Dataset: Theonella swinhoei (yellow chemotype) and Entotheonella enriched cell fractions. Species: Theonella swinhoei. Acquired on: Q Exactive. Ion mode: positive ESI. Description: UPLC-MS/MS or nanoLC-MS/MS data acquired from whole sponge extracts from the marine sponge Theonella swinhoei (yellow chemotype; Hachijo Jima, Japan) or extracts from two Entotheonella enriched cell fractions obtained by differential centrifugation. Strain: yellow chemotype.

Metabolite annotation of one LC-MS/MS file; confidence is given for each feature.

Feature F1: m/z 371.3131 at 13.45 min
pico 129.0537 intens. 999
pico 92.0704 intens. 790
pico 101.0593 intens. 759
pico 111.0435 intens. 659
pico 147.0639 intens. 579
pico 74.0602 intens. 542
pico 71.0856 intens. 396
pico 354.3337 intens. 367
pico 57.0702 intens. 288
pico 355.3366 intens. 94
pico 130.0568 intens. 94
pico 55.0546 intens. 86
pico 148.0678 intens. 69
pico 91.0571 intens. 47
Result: Ion formula C22H43O4+; adduct and structure open. (p = 1.00).
Fragment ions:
- 147.0639 C6H11O4+
- 129.0537 C6H9O3+
- 111.0435 C6H7O2+
- 101.0593 C5H9O2+
- 71.0856 C5H11+
- 57.0702 C4H9+
- 55.0546 C4H7+

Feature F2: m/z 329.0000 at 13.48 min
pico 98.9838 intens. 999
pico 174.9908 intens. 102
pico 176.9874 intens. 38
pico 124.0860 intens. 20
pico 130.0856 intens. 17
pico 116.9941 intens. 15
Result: Likely formula C10H14N2O4S2 ([M+K]+, ion C10H14KN2O4S2+). (p = 1.00).
Fragment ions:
- 98.9838 C2H4KO2+

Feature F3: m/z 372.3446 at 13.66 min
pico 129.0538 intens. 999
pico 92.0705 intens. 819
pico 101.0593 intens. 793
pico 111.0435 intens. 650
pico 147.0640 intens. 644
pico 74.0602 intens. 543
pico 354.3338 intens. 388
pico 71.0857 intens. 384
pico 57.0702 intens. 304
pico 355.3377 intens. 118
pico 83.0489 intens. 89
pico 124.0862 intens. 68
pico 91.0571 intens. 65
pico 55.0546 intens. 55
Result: Ion formula probably C22H46NO3+. (p = 0.53).
Fragment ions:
- 354.3338 C22H44NO2+ (loss of H2O)
- 129.0538 C6H9O3+
- 111.0435 C6H7O2+
- 101.0593 C5H9O2+
- 92.0705 C3H10NO2+
- 83.0489 C5H7O+
- 74.0602 C3H8NO+
- 71.0857 C5H11+
- 57.0702 C4H9+
- 55.0546 C4H7+
